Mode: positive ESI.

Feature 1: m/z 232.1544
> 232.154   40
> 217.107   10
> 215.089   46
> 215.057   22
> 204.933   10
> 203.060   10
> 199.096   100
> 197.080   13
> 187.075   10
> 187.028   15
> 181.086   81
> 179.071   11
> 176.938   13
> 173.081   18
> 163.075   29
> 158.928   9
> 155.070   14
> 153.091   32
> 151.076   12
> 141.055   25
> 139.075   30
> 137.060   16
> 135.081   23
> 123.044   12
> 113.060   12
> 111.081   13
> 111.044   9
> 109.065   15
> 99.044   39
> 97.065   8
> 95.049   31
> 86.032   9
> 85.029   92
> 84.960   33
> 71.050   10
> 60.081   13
acylcarnitine; CAR 4:0; C11H21NO4; [M+H]+. RT 48 s.
Peak assignments: 60.081 C3H10N+; 71.050 C4H7O+; 85.029 C4H5O2+; 95.049 C6H7O+; 97.065 C6H9O+; 99.044 C5H7O2+; 109.065 C7H9O+; 111.044 C6H7O2+; 111.081 C7H11O+; 113.060 C6H9O2+; 123.044 C7H7O2+; 135.081 C9H11O+ (loss of C2H11NO3); 137.060 C8H9O2+ (loss of C3H13NO2); 139.075 C8H11O2+ (loss of C3H11NO2); 151.076 C9H11O2+ (loss of C2H11NO2); 153.091 C9H13O2+ (loss of C2H9NO2); 155.070 C8H11O3+ (loss of C3H11NO); 173.081 C8H13O4+ (loss of C3H9N); 232.154 precursor

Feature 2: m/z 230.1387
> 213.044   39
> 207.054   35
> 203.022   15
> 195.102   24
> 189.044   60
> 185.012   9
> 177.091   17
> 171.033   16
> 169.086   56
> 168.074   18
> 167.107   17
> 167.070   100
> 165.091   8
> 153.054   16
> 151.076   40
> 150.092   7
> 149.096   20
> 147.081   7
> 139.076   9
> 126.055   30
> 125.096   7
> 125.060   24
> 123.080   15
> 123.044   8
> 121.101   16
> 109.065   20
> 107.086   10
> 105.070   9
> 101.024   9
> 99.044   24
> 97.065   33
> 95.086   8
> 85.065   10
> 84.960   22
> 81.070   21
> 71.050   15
The ion is C11H20NO4+. Estimated probability 0.96. RT 50 s.
Peak assignments: 71.050 C4H7O+; 81.070 C6H9+; 85.065 C5H9O+; 95.086 C7H11+; 97.065 C6H9O+; 99.044 C5H7O2+; 101.024 C4H5O3+; 105.070 C8H9+; 107.086 C8H11+; 109.065 C7H9O+; 121.101 C9H13+; 123.044 C7H7O2+; 125.060 C7H9O2+; 125.096 C8H13O+; 139.076 C8H11O2+ (loss of C3H9NO2); 147.081 C10H11O+ (loss of CH9NO3); 149.096 C10H13O+ (loss of CH7NO3); 150.092 C9H12NO+ (loss of C2H8O3); 151.076 C9H11O2+ (loss of C2H9NO2); 153.054 C8H9O3+ (loss of C3H11NO); 165.091 C10H13O2+ (loss of CH7NO2); 167.070 C9H11O3+ (loss of C2H9NO); 167.107 C10H15O2+ (loss of CH5NO2); 169.086 C9H13O3+ (loss of C2H7NO); 177.091 C11H13O2+ (loss of 2 H2O + NH3); 195.102 C11H15O3+ (loss of H2O + NH3)

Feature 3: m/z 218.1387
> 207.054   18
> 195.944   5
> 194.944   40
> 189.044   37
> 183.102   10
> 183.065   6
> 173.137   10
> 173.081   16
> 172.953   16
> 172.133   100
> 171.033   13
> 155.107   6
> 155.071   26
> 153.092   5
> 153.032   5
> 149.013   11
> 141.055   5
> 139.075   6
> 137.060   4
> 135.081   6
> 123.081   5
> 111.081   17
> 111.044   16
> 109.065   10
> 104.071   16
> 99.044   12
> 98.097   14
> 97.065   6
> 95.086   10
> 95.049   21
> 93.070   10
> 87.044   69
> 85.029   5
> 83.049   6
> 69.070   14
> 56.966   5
The ion is C10H20NO4+. Estimated probability 1.00. RT 56 s.
Peak assignments: 69.070 C5H9+; 83.049 C5H7O+; 85.029 C4H5O2+; 87.044 C4H7O2+; 93.070 C7H9+; 95.049 C6H7O+; 95.086 C7H11+; 97.065 C6H9O+; 98.097 C6H12N+; 99.044 C5H7O2+; 104.071 C4H10NO2+; 109.065 C7H9O+; 111.044 C6H7O2+; 111.081 C7H11O+; 135.081 C9H11O+ (loss of CH9NO3); 137.060 C8H9O2+ (loss of C2H11NO2); 139.075 C8H11O2+ (loss of C2H9NO2); 141.055 C7H9O3+ (loss of C3H11NO); 153.092 C9H13O2+ (loss of CH7NO2); 155.071 C8H11O3+ (loss of C2H9NO); 155.107 C9H15O2+ (loss of CH5NO2); 172.133 C9H18NO2+ (loss of CH2O2); 173.081 C8H13O4+ (loss of C2H7N); 183.102 C10H15O3+ (loss of H2O + NH3)

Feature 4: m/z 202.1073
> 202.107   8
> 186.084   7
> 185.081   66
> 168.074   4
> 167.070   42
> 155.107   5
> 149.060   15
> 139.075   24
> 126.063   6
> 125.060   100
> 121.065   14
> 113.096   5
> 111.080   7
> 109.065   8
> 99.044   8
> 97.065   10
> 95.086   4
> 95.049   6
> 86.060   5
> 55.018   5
The ion is C9H16NO4+. Estimated probability 1.00. RT 57 s.
Peak assignments: 55.018 C3H3O+; 95.049 C6H7O+; 95.086 C7H11+; 97.065 C6H9O+; 99.044 C5H7O2+; 109.065 C7H9O+ (loss of C2H7NO3); 111.080 C7H11O+ (loss of C2H5NO3); 113.096 C7H13O+ (loss of C2H3NO3); 121.065 C8H9O+ (loss of CH7NO3); 125.060 C7H9O2+ (loss of C2H7NO2); 139.075 C8H11O2+ (loss of CH5NO2); 149.060 C9H9O2+ (loss of 2 H2O + NH3); 167.070 C9H11O3+ (loss of H2O + NH3); 185.081 C9H13O4+ (loss of NH3); 202.107 precursor

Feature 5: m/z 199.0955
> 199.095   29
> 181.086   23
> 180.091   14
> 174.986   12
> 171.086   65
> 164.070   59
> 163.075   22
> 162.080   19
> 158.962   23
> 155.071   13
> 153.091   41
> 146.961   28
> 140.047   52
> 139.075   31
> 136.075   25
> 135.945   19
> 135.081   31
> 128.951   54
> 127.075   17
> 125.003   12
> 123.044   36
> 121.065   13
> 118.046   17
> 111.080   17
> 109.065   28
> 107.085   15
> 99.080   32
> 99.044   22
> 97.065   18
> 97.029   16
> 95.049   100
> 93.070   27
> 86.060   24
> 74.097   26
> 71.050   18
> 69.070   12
C10H15O4+; most likely C10H14O4 as [M+H]+. No structure assigned. Estimated probability 0.96. RT 60 s.
Peak assignments: 69.070 C5H9+; 71.050 C4H7O+; 93.070 C7H9+; 95.049 C6H7O+; 97.029 C5H5O2+; 97.065 C6H9O+; 99.044 C5H7O2+; 99.080 C6H11O+; 107.085 C8H11+ (loss of C2H4O4); 109.065 C7H9O+ (loss of C3H6O3); 111.080 C7H11O+ (loss of C3H4O3); 121.065 C8H9O+ (loss of C2H6O3); 123.044 C7H7O2+ (loss of C3H8O2); 127.075 C7H11O2+ (loss of C3H4O2); 135.081 C9H11O+ (loss of CH2O2 + H2O); 139.075 C8H11O2+ (loss of C2H4O2); 140.047 C7H8O3+•; 153.091 C9H13O2+ (loss of CH2O2); 155.071 C8H11O3+ (loss of C2H4O); 163.075 C10H11O2+ (loss of 2 H2O); 181.086 C10H13O3+ (loss of H2O); 199.095 precursor

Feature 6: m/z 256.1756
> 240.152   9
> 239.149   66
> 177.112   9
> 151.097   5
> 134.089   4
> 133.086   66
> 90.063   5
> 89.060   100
pentaethylene glycol, OCCOCCOCCOCCOCCO; C10H22O6, [M+NH4]+. No standard was run. Estimated probability 0.90. RT 72 s.
Structure candidates for C10H22O6 [M+NH4]+, most likely first: 90% pentaethylene glycol, OCCOCCOCCOCCOCCO; 10% not listed
Peak assignments: 89.060 C4H9O2+ (*CCOCCO); 133.086 C6H13O3+ (*CCOCCOCCO); 151.097 C6H15O4+ (*OCCOCCOCCO); 177.112 C8H17O4+ (*CCOCCOCCOCCO); 239.149 C10H23O6+ (loss of NH3)

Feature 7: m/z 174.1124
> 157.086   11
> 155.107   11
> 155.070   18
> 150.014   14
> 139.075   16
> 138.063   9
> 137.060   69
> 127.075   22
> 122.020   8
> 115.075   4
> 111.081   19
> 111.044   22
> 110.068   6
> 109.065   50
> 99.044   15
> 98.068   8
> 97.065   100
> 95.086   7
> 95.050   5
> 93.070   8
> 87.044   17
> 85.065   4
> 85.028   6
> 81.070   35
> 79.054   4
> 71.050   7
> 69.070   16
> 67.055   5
C8H16NO3+; most likely C8H12O3 as [M+NH4]+. No structure assigned. Estimated probability 0.97. RT 78 s.
Peak assignments: 67.055 C5H7+; 69.070 C5H9+; 71.050 C4H7O+; 79.054 C6H7+ (loss of C2H9NO3); 81.070 C6H9+ (loss of C2H7NO3); 85.028 C4H5O2+ (loss of C4H11NO); 85.065 C5H9O+ (loss of C3H7NO2); 87.044 C4H7O2+ (loss of C4H9NO); 93.070 C7H9+ (loss of CH7NO3); 95.050 C6H7O+ (loss of C2H9NO2); 95.086 C7H11+ (loss of CH5NO3); 97.065 C6H9O+ (loss of C2H7NO2); 99.044 C5H7O2+ (loss of C3H9NO); 109.065 C7H9O+ (loss of CH7NO2); 111.044 C6H7O2+ (loss of C2H9NO); 111.081 C7H11O+ (loss of CH5NO2); 115.075 C6H11O2+ (loss of C2H5NO); 127.075 C7H11O2+ (loss of CH5NO); 139.075 C8H11O2+ (loss of H2O + NH3); 157.086 C8H13O3+ (loss of NH3)

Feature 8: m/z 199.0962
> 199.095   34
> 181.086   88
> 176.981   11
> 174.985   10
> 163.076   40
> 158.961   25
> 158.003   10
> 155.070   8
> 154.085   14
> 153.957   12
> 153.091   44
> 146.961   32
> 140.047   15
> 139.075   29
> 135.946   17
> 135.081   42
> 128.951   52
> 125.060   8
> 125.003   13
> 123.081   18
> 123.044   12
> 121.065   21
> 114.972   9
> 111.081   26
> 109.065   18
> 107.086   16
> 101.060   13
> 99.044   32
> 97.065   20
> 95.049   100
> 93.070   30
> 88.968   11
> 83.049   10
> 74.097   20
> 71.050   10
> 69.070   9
C10H15O4+; most likely C10H14O4 as [M+H]+. No structure assigned. Estimated probability 0.90. RT 81 s.
Peak assignments: 69.070 C5H9+; 71.050 C4H7O+; 83.049 C5H7O+; 93.070 C7H9+; 95.049 C6H7O+; 97.065 C6H9O+; 99.044 C5H7O2+; 101.060 C5H9O2+ (loss of C5H6O2); 107.086 C8H11+ (loss of C2H4O4); 109.065 C7H9O+ (loss of C3H6O3); 111.081 C7H11O+ (loss of C3H4O3); 121.065 C8H9O+ (loss of C2H6O3); 123.044 C7H7O2+ (loss of C3H8O2); 125.060 C7H9O2+ (loss of C3H6O2); 135.081 C9H11O+ (loss of CH2O2 + H2O); 139.075 C8H11O2+ (loss of C2H4O2); 140.047 C7H8O3+•; 153.091 C9H13O2+ (loss of CH2O2); 155.070 C8H11O3+ (loss of C2H4O); 163.076 C10H11O2+ (loss of 2 H2O); 181.086 C10H13O3+ (loss of H2O); 199.095 precursor

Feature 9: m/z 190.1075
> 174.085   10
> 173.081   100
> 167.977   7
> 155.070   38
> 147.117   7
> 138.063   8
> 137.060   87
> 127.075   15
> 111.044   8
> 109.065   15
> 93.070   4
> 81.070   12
The ion is C8H16NO4+. Estimated probability 1.00. RT 81 s.
Peak assignments: 81.070 C6H9+; 93.070 C7H9+ (loss of CH7NO4); 109.065 C7H9O+ (loss of CH7NO3); 111.044 C6H7O2+ (loss of C2H9NO2); 127.075 C7H11O2+ (loss of CH5NO2); 137.060 C8H9O2+ (loss of 2 H2O + NH3); 155.070 C8H11O3+ (loss of H2O + NH3); 173.081 C8H13O4+ (loss of NH3)

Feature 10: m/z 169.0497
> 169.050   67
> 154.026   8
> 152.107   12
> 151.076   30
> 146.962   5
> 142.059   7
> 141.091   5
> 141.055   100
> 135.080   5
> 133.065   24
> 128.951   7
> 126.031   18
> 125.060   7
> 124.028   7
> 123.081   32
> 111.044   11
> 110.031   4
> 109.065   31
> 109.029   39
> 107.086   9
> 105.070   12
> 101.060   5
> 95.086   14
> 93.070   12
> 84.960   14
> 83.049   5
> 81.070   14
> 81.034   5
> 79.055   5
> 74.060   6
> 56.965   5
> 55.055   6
C8H9O4+; most likely C8H8O4 as [M+H]+. No structure assigned. Estimated probability 0.95. RT 82 s.
Structure candidates for C8H8O4 [M+H]+, most likely first: 18% 2,6-Dimethoxyquinone, COC1=CC(=O)C=C(OC)C1=O; 14% 2,5-Dimethoxy-1,4-benzoquinone, COC1=CC(=O)C(OC)=CC1=O; 5% 4,5-dimethoxycyclohexa-3,5-diene-1,2-dione, COC1=CC(=O)C(=O)C=C1OC; 4% 3,5-dimethoxycyclohexa-3,5-diene-1,2-dione, COC1=CC(=O)C(=O)C(OC)=C1; 59% not listed
Peak assignments: 55.055 C4H7+; 79.055 C6H7+ (loss of C2H2O4); 81.034 C5H5O+ (loss of C3H4O3); 81.070 C6H9+ (loss of C2O4); 83.049 C5H7O+ (loss of C3H2O3); 109.029 C6H5O2+ (loss of C2H4O2); 111.044 C6H7O2+ (loss of C2H2O2); 125.060 C7H9O2+ (loss of CO2); 126.031 C6H6O3+•; 141.055 C7H9O3+ (loss of CO); 169.050 precursor

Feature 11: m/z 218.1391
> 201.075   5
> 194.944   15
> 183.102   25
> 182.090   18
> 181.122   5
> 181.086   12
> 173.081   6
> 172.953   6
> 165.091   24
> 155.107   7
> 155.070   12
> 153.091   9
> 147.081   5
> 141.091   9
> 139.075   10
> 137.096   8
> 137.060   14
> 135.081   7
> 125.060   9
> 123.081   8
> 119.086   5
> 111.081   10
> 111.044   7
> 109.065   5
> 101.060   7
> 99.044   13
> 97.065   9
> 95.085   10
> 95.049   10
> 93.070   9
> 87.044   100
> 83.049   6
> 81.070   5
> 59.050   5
C10H20NO4+; most likely C10H16O4 as [M+NH4]+. No structure assigned. Estimated probability 0.99. RT 83 s.
Peak assignments: 59.050 C3H7O+; 81.070 C6H9+; 83.049 C5H7O+; 87.044 C4H7O2+; 93.070 C7H9+; 95.049 C6H7O+; 95.085 C7H11+; 97.065 C6H9O+; 99.044 C5H7O2+; 101.060 C5H9O2+; 109.065 C7H9O+; 111.044 C6H7O2+; 111.081 C7H11O+; 119.086 C9H11+ (loss of CH9NO4); 125.060 C7H9O2+ (loss of C3H11NO2); 135.081 C9H11O+ (loss of CH9NO3); 137.060 C8H9O2+ (loss of C2H11NO2); 137.096 C9H13O+ (loss of CH7NO3); 139.075 C8H11O2+ (loss of C2H9NO2); 141.091 C8H13O2+ (loss of C2H7NO2); 147.081 C10H11O+ (loss of H9NO3); 153.091 C9H13O2+ (loss of CH7NO2); 155.070 C8H11O3+ (loss of C2H9NO); 155.107 C9H15O2+ (loss of CH5NO2); 165.091 C10H13O2+ (loss of 2 H2O + NH3); 173.081 C8H13O4+ (loss of C2H7N); 183.102 C10H15O3+ (loss of H2O + NH3)

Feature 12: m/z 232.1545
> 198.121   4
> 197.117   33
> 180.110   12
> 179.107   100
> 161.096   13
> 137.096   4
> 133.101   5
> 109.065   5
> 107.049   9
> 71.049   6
C11H22NO4+; most likely C11H18O4 as [M+NH4]+. No structure assigned. Estimated probability 0.99. RT 95 s.
Peak assignments: 71.049 C4H7O+; 107.049 C7H7O+; 109.065 C7H9O+; 133.101 C10H13+ (loss of CH9NO4); 137.096 C9H13O+ (loss of C2H9NO3); 161.096 C11H13O+ (loss of H9NO3); 179.107 C11H15O2+ (loss of 2 H2O + NH3); 197.117 C11H17O3+ (loss of H2O + NH3)

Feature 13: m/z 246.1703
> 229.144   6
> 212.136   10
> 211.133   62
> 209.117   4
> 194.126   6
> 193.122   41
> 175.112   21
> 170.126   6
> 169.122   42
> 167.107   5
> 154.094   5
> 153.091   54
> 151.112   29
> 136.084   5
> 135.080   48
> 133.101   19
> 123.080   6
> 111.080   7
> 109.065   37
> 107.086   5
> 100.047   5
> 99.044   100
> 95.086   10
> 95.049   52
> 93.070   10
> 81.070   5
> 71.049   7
C12H24NO4+; most likely C12H20O4 as [M+NH4]+. No structure assigned. Estimated probability 0.97. RT 104 s.
Structure candidates for C12H20O4 [M+NH4]+, most likely first: 11% CC(=O)CCC(=O)CCCCCCC(=O)O (in silico); 89% not listed
Peak assignments: 71.049 C4H7O+; 81.070 C6H9+; 93.070 C7H9+; 95.049 C6H7O+; 95.086 C7H11+; 99.044 C5H7O2+; 107.086 C8H11+; 109.065 C7H9O+; 111.080 C7H11O+; 133.101 C10H13+; 135.080 C9H11O+; 151.112 C10H15O+ (loss of C2H9NO3); 153.091 C9H13O2+ (loss of C3H11NO2); 167.107 C10H15O2+ (loss of C2H9NO2); 169.122 C10H17O2+ (loss of C2H7NO2); 175.112 C12H15O+ (loss of H9NO3); 193.122 C12H17O2+ (loss of 2 H2O + NH3); 211.133 C12H19O3+ (loss of H2O + NH3); 229.144 C12H21O4+ (loss of NH3)

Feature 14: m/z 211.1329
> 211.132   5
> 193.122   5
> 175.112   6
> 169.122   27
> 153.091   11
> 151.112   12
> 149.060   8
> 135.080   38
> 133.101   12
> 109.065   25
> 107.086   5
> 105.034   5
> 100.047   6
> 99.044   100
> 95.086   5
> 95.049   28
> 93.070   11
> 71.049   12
The ion is C12H19O3+. Estimated probability 1.00. RT 105 s.
Peak assignments: 71.049 C4H7O+; 93.070 C7H9+; 95.049 C6H7O+; 95.086 C7H11+; 99.044 C5H7O2+; 105.034 C7H5O+; 107.086 C8H11+; 109.065 C7H9O+; 133.101 C10H13+ (loss of C2H6O3); 135.080 C9H11O+ (loss of C3H8O2); 149.060 C9H9O2+ (loss of C3H10O); 151.112 C10H15O+ (loss of C2H4O2); 153.091 C9H13O2+ (loss of C3H6O); 169.122 C10H17O2+ (loss of C2H2O); 175.112 C12H15O+ (loss of 2 H2O); 193.122 C12H17O2+ (loss of H2O); 211.132 precursor

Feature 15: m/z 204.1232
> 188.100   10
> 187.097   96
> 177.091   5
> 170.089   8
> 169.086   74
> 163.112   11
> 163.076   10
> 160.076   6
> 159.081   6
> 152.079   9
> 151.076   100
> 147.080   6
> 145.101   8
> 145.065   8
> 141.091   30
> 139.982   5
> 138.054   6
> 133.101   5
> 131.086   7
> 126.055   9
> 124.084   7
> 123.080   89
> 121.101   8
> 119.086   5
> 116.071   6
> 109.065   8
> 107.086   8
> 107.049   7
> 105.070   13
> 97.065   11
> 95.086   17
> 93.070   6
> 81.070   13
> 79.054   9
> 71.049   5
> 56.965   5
The ion is C9H18NO4+. Estimated probability 1.00. RT 106 s.
Peak assignments: 71.049 C4H7O+; 79.054 C6H7+; 81.070 C6H9+; 93.070 C7H9+; 95.086 C7H11+; 97.065 C6H9O+; 105.070 C8H9+ (loss of CH9NO4); 107.049 C7H7O+ (loss of C2H11NO3); 107.086 C8H11+ (loss of CH7NO4); 109.065 C7H9O+ (loss of C2H9NO3); 141.091 C8H13O2+ (loss of CH5NO2); 151.076 C9H11O2+ (loss of 2 H2O + NH3); 169.086 C9H13O3+ (loss of H2O + NH3); 187.097 C9H15O4+ (loss of NH3)

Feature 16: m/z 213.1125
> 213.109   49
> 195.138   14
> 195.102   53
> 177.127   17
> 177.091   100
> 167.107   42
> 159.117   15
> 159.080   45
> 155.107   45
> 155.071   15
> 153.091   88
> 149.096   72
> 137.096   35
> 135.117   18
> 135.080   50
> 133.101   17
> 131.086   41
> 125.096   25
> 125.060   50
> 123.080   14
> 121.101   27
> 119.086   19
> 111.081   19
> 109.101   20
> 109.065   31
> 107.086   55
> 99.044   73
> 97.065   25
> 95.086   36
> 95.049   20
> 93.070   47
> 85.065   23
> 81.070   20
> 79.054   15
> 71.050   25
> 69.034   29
The ion is C11H17O4+. Estimated probability 1.00. RT 112 s.
Peak assignments: 69.034 C4H5O+; 71.050 C4H7O+; 79.054 C6H7+; 81.070 C6H9+; 85.065 C5H9O+; 93.070 C7H9+; 95.049 C6H7O+; 95.086 C7H11+; 97.065 C6H9O+; 99.044 C5H7O2+; 107.086 C8H11+; 109.065 C7H9O+; 109.101 C8H13+; 111.081 C7H11O+; 119.086 C9H11+ (loss of C2H6O4); 121.101 C9H13+ (loss of C2H4O4); 125.060 C7H9O2+ (loss of C4H8O2); 125.096 C8H13O+ (loss of C3H4O3); 131.086 C10H11+ (loss of CH6O4); 133.101 C10H13+ (loss of CH4O4); 135.080 C9H11O+ (loss of C2H6O3); 135.117 C10H15+ (loss of CH2O4); 137.096 C9H13O+ (loss of C2H4O3); 149.096 C10H13O+ (loss of CH2O2 + H2O); 153.091 C9H13O2+ (loss of C2H4O2); 155.071 C8H11O3+ (loss of C3H6O); 155.107 C9H15O2+ (loss of C2H2O2); 159.080 C11H11O+ (loss of 3 H2O); 167.107 C10H15O2+ (loss of CH2O2); 177.091 C11H13O2+ (loss of 2 H2O); 195.102 C11H15O3+ (loss of H2O)

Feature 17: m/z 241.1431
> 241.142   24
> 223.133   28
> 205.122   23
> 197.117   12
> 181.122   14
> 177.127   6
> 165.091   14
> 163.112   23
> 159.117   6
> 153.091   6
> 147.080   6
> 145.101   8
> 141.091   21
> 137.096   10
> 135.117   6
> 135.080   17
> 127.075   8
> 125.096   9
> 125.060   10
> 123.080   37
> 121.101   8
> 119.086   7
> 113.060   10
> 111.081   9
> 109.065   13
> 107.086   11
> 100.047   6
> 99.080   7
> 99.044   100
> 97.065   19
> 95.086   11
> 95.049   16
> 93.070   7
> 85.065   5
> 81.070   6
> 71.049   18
The ion is C13H21O4+. Estimated probability 0.99. RT 121 s.
Peak assignments: 71.049 C4H7O+; 81.070 C6H9+; 85.065 C5H9O+; 93.070 C7H9+; 95.049 C6H7O+; 95.086 C7H11+; 97.065 C6H9O+; 99.044 C5H7O2+; 99.080 C6H11O+; 107.086 C8H11+; 109.065 C7H9O+; 111.081 C7H11O+; 113.060 C6H9O2+; 119.086 C9H11+; 121.101 C9H13+; 125.060 C7H9O2+; 125.096 C8H13O+; 127.075 C7H11O2+; 135.080 C9H11O+; 135.117 C10H15+; 137.096 C9H13O+; 141.091 C8H13O2+; 145.101 C11H13+ (loss of C2H8O4); 147.080 C10H11O+ (loss of C3H10O3); 153.091 C9H13O2+ (loss of C4H8O2); 159.117 C12H15+ (loss of CH6O4); 163.112 C11H15O+ (loss of C2H6O3); 165.091 C10H13O2+ (loss of C3H8O2); 177.127 C12H17O+ (loss of CH2O2 + H2O); 181.122 C11H17O2+ (loss of C2H4O2); 197.117 C11H17O3+ (loss of C2H4O); 205.122 C13H17O2+ (loss of 2 H2O); 223.133 C13H19O3+ (loss of H2O); 241.142 precursor

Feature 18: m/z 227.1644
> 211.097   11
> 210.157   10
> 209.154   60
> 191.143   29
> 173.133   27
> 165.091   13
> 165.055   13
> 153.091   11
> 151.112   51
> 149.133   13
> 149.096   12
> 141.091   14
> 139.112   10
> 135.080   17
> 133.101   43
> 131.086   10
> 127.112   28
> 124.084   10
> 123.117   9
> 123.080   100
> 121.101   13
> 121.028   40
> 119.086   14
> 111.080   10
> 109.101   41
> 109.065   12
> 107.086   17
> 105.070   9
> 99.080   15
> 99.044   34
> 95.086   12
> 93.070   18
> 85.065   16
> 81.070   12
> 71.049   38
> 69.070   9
C13H23O3+; most likely C13H22O3 as [M+H]+. No structure assigned. Estimated probability 0.95. RT 121 s.
Peak assignments: 69.070 C5H9+; 71.049 C4H7O+; 81.070 C6H9+; 85.065 C5H9O+; 93.070 C7H9+; 95.086 C7H11+; 99.044 C5H7O2+; 99.080 C6H11O+; 105.070 C8H9+; 107.086 C8H11+; 109.065 C7H9O+; 109.101 C8H13+; 111.080 C7H11O+; 119.086 C9H11+; 121.101 C9H13+; 123.117 C9H15+; 127.112 C8H15O+; 131.086 C10H11+ (loss of C3H12O3); 133.101 C10H13+ (loss of C3H10O3); 139.112 C9H15O+ (loss of C4H8O2); 141.091 C8H13O2+ (loss of C5H10O); 149.096 C10H13O+ (loss of C3H10O2); 149.133 C11H17+ (loss of C2H6O3); 151.112 C10H15O+ (loss of C3H8O2); 153.091 C9H13O2+ (loss of C4H10O); 165.091 C10H13O2+ (loss of C3H10O); 173.133 C13H17+ (loss of 3 H2O); 191.143 C13H19O+ (loss of 2 H2O); 209.154 C13H21O2+ (loss of H2O)

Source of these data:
Source: Homo sapiens
MS platform: Q Exactive
Sample: method: C18 reverse phase, positive ESI, Q Exactive; time: day 8; extract: ethanol-water (9:1); material: oral cavity swab
